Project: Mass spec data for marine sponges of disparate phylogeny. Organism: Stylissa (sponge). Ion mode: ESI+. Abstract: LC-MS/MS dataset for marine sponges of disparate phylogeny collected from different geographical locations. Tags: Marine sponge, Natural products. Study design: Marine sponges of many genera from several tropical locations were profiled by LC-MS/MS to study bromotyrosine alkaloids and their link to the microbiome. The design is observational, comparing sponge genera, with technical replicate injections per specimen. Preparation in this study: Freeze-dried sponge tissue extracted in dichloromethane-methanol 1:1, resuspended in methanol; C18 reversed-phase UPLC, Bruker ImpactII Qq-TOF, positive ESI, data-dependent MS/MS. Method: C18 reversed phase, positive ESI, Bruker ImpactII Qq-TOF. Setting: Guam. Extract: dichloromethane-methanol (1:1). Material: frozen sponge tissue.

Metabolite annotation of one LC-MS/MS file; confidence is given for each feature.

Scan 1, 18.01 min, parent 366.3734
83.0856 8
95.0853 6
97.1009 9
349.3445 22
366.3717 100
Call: Ion formula C24H48NO+; adduct and structure open. Confidence 1.00.
Peak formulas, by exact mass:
  83.0856 C6H11+
  95.0853 C7H11+
  97.1009 C7H13+
  349.3445 C24H45O+ (NH3 lost)
  366.3717 C24H48NO+ (precursor)

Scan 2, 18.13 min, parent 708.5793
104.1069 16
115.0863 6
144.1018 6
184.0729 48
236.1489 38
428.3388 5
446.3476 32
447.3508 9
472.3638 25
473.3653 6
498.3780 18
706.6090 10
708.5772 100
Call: Level 3: DGTS 32:2 | C42H77NO7 | [M+H]+.
Peak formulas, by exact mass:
  144.1018 C7H14NO2+
  236.1489 C10H22NO5+
  446.3476 C24H48NO6+
  472.3638 C26H50NO6+
  498.3780 C28H52NO6+
  708.5772 C42H78NO7+ (precursor)

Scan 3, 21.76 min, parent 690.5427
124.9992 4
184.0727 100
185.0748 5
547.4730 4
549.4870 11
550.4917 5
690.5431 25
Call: ether phosphatidylcholine; PC O-30:1; C38H76NO7P; [M+H]+. Sum composition; the individual chains are not resolved.
Peak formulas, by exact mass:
  124.9992 C2H6O4P+
  184.0727 C5H15NO4P+
  549.4870 C35H65O4+ (C3H12NO3P lost)
  690.5431 C38H77NO7P+ (precursor)

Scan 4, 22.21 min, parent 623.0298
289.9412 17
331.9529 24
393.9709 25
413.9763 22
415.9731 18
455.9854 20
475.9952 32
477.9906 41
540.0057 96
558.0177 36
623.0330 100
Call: Unknown.

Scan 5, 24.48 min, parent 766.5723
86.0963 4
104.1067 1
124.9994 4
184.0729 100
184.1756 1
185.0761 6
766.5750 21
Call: ether phosphatidylcholine; PC O-36:5; C44H80NO7P; [M+H]+.
Peak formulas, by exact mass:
  184.0729 C5H15NO4P+
  766.5750 C44H81NO7P+ (precursor)

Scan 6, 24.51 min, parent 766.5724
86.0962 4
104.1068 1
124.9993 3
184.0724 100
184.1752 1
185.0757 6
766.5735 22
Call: Lipid: PC O-36:5 (C44H80NO7P, [M+H]+).
Peak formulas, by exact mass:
  184.0724 C5H15NO4P+
  766.5735 C44H81NO7P+ (precursor)

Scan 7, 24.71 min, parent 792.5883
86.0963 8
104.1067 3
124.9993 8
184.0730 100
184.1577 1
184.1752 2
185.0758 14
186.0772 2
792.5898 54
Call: Lipid: PC O-38:6 (C46H82NO7P, [M+H]+).
Peak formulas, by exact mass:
  86.0963 C5H12N+
  124.9993 C2H6O4P+
  184.0730 C5H15NO4P+
  792.5898 C46H83NO7P+ (precursor)

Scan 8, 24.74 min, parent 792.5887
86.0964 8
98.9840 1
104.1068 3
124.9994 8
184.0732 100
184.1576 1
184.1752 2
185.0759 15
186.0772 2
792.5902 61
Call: [M+H]+ of PC O-38:6, C46H82NO7P (rule-based lipid annotation).
Peak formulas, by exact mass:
  86.0964 C5H12N+
  124.9994 C2H6O4P+
  184.0732 C5H15NO4P+
  792.5902 C46H83NO7P+ (precursor)
